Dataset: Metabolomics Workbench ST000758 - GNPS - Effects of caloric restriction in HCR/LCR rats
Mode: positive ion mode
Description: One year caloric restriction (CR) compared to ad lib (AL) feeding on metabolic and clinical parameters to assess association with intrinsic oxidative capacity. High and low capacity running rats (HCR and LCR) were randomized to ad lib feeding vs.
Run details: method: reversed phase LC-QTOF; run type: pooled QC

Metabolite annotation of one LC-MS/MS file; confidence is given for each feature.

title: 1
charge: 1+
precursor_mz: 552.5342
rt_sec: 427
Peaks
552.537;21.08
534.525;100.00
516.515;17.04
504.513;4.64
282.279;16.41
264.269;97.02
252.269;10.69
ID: Head-group and chain ions give ceramide: Cer 18:1;O2/17:0, C35H69NO3, [M+H]+.
Peak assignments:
- m/z 252.269 C17H34N+
- m/z 264.269 C18H34N+
- m/z 282.279 C18H36NO+
- m/z 504.513 C34H66NO+ (CH4O2 lost)
- m/z 516.515 C35H66NO+ (2 H2O lost)
- m/z 534.525 C35H68NO2+ (H2O lost)
- m/z 552.537 C35H70NO3+ precursor

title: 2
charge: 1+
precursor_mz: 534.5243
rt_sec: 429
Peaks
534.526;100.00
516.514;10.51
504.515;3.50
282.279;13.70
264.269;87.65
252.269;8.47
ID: Composition C35H68NO2+; not identified further.
Peak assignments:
- m/z 252.269 C17H34N+
- m/z 264.269 C18H34N+
- m/z 282.279 C18H36NO+
- m/z 516.514 C35H66NO+ (H2O lost)
- m/z 534.526 C35H68NO2+ precursor

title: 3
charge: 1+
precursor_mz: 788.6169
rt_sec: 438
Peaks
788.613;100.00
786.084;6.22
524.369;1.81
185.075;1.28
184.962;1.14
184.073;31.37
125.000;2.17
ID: Level 3: PC 36:1 | C44H86NO8P | [M+H]+.
Peak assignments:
- m/z 125.000 C2H6O4P+
- m/z 184.073 C5H15NO4P+
- m/z 524.369 C26H55NO7P+
- m/z 788.613 C44H87NO8P+ precursor

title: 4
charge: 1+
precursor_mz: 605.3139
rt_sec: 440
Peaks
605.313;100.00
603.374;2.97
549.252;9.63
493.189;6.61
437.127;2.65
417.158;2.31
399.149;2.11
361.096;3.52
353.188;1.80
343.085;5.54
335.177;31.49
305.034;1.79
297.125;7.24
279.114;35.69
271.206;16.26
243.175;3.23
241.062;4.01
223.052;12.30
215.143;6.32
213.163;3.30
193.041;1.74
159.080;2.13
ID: [M+H]+ of C33H50O6P2. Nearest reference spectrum Bis (2,4-di-tert-butylphenyl) pentaerythritol diphosphite, CC(C)(C)c1ccc(OP2OCC3(CO2)COP(Oc2ccc(C(C)(C)C)cc2C(C)(C)C)OC3)c(C(C)(C)C)c1; the fit is partial, so an isomer is as likely.
Peak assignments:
- m/z 159.080 C11H11O+
- m/z 213.163 C16H21+
- m/z 215.143 C15H19O+
- m/z 223.052 C11H12O3P+
- m/z 243.175 C17H23O+
- m/z 271.206 C19H27O+
- m/z 279.114 C15H20O3P+
- m/z 605.313 C33H51O6P2+ precursor

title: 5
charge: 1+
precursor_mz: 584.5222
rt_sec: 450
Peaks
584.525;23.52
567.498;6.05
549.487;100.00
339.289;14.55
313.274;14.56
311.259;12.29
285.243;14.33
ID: Likely formula C35H66O5 ([M+NH4]+, ion C35H70NO5+). Likely class: Glycerolipids.
Peak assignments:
- m/z 285.243 C17H33O3+
- m/z 311.259 C19H35O3+
- m/z 313.274 C19H37O3+
- m/z 339.289 C21H39O3+
- m/z 549.487 C35H65O4+ (H2O + NH3 lost)
- m/z 567.498 C35H67O5+ (NH3 lost)
- m/z 584.525 C35H70NO5+ precursor

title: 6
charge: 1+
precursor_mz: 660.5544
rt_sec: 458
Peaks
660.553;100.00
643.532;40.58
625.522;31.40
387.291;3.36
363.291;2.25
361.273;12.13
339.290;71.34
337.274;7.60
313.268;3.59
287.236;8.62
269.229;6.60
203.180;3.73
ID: DG 18:1_20:4, C41H70O5, [M+NH4]+; diacylglycerol by its class-specific fragments.
Peak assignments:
- m/z 203.180 C15H23+
- m/z 287.236 C20H31O+
- m/z 337.274 C21H37O3+
- m/z 339.290 C21H39O3+
- m/z 361.273 C23H37O3+
- m/z 387.291 C25H39O3+
- m/z 625.522 C41H69O4+ (H2O + NH3 lost)
- m/z 643.532 C41H71O5+ (NH3 lost)
- m/z 660.553 C41H74NO5+ precursor

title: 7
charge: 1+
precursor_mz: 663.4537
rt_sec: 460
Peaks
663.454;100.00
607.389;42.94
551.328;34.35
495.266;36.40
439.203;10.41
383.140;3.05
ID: C42H63O4P, seen as [M+H]+. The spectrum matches Tris(2,4-di-tert-butylphenyl)phosphate, CC(C)(C)c1ccc(OP(=O)(Oc2ccc(C(C)(C)C)cc2C(C)(C)C)Oc2ccc(C(C)(C)C)cc2C(C)(C)C)c(C(C)(C)C)c1 (MSI level 2).
Peak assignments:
- m/z 383.140 C22H24O4P+
- m/z 439.203 C26H32O4P+
- m/z 495.266 C30H40O4P+ (C12H24 lost)
- m/z 551.328 C34H48O4P+ (C8H16 lost)
- m/z 607.389 C38H56O4P+ (C4H8 lost)
- m/z 663.454 C42H64O4P+ precursor

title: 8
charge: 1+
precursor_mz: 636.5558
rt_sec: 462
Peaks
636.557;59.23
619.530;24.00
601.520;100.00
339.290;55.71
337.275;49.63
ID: Lipid: DG 18:1_18:2 (C39H70O5, [M+NH4]+).
Peak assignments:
- m/z 337.275 C21H37O3+
- m/z 339.290 C21H39O3+
- m/z 601.520 C39H69O4+ (H2O + NH3 lost)
- m/z 619.530 C39H71O5+ (NH3 lost)
- m/z 636.557 C39H74NO5+ precursor

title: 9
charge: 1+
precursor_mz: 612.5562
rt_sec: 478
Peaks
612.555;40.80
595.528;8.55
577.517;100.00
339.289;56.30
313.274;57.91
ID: Head-group and chain ions give diacylglycerol: DG 16:0_18:1, C37H70O5, [M+NH4]+.
Peak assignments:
- m/z 313.274 C19H37O3+
- m/z 339.289 C21H39O3+
- m/z 577.517 C37H69O4+ (H2O + NH3 lost)
- m/z 595.528 C37H71O5+ (NH3 lost)
- m/z 612.555 C37H74NO5+ precursor

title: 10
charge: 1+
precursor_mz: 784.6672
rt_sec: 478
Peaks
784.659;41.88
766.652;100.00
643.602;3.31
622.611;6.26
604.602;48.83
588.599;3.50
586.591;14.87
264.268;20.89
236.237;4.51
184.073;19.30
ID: Likely formula C46H89NO8 ([M+H]+, ion C46H90NO8+).
Peak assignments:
- m/z 184.073 C9H12O4+•
- m/z 236.237 C16H30N+
- m/z 264.268 C18H34N+
- m/z 586.591 C40H76NO+ (C6H14O7 lost)
- m/z 604.602 C40H78NO2+ (C6H12O6 lost)
- m/z 622.611 C40H80NO3+ (C6H10O5 lost)
- m/z 766.652 C46H88NO7+ (H2O lost)
- m/z 784.659 C46H90NO8+ precursor

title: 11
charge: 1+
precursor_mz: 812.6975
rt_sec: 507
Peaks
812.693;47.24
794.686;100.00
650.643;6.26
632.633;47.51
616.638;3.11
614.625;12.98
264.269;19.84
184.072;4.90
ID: Likely formula C48H93NO8 ([M+H]+, ion C48H94NO8+). Likely class: Sphingolipids.
Peak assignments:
- m/z 264.269 C18H34N+
- m/z 614.625 C42H80NO+ (C6H14O7 lost)
- m/z 632.633 C42H82NO2+ (C6H12O6 lost)
- m/z 650.643 C42H84NO3+ (C6H10O5 lost)
- m/z 794.686 C48H92NO7+ (H2O lost)
- m/z 812.693 C48H94NO8+ precursor

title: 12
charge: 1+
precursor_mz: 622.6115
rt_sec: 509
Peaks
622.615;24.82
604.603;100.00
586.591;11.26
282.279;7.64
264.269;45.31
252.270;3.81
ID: Cer 18:1;O2/22:0, C40H79NO3, [M+H]+; ceramide by its class-specific fragments.
Peak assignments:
- m/z 264.269 C18H34N+
- m/z 282.279 C18H36NO+
- m/z 586.591 C40H76NO+ (2 H2O lost)
- m/z 604.603 C40H78NO2+ (H2O lost)
- m/z 622.615 C40H80NO3+ precursor

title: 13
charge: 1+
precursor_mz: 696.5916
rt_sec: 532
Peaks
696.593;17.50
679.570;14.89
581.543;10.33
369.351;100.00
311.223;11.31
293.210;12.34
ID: Likely formula C45H74O4 ([M+NH4]+, ion C45H78NO4+).
Peak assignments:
- m/z 293.210 C18H29O3+
- m/z 311.223 C18H31O4+
- m/z 369.351 C27H45+
- m/z 679.570 C45H75O4+ (NH3 lost)
- m/z 696.593 C45H78NO4+ precursor

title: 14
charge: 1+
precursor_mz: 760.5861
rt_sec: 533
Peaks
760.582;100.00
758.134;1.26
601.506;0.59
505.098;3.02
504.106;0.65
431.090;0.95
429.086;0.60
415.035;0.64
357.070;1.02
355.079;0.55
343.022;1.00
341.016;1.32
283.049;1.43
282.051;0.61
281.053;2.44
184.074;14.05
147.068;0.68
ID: Lipid: PC 34:1 (C42H82NO8P, [M+H]+).
Peak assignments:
- m/z 184.074 C5H15NO4P+
- m/z 760.582 C42H83NO8P+ precursor

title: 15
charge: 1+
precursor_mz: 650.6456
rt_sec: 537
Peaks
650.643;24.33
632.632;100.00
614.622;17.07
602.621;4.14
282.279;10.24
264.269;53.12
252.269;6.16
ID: ceramide; Cer 18:1;O2/24:0; C42H83NO3; [M+H]+.
Peak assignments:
- m/z 252.269 C17H34N+
- m/z 264.269 C18H34N+
- m/z 282.279 C18H36NO+
- m/z 602.621 C41H80NO+ (CH4O2 lost)
- m/z 614.622 C42H80NO+ (2 H2O lost)
- m/z 632.632 C42H82NO2+ (H2O lost)
- m/z 650.643 C42H84NO3+ precursor

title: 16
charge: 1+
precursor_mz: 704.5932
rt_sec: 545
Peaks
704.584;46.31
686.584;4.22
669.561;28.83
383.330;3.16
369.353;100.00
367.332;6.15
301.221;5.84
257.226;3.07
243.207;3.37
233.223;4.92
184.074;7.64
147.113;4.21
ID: [M+NH4]+ of CE 20:5;O, C47H74O3.
Peak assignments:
- m/z 369.353 C27H45+
- m/z 669.561 C47H73O2+ (H2O + NH3 lost)
- m/z 686.584 C47H76NO2+ (H2O lost)

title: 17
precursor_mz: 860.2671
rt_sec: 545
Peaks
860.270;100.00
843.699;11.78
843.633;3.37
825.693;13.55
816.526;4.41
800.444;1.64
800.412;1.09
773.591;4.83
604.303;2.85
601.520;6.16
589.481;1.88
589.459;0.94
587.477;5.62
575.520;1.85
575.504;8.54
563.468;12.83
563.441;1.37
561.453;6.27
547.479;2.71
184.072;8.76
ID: Unknown.

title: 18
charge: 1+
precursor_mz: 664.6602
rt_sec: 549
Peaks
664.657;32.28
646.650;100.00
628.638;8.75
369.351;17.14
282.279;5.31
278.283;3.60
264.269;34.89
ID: Fragments are those of a ceramide. Mass fits Cer 18:1;O2/25:0, C43H85NO3, as [M+H]+.
Peak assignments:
- m/z 264.269 C18H34N+
- m/z 282.279 C18H36NO+
- m/z 628.638 C43H82NO+ (2 H2O lost)
- m/z 646.650 C43H84NO2+ (H2O lost)
- m/z 664.657 C43H86NO3+ precursor

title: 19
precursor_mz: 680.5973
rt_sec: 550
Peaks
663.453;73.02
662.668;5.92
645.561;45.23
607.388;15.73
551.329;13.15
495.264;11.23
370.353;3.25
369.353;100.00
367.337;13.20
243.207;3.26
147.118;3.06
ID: No confident match or formula.

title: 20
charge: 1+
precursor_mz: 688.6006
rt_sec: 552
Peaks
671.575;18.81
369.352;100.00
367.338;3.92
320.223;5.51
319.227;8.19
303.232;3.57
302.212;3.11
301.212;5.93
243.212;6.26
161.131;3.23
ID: Level 3: CE 20:5 | C47H74O2 | [M+NH4]+.
Peak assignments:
- m/z 243.212 C18H27+
- m/z 369.352 C27H45+
- m/z 671.575 C47H75O2+ (NH3 lost)
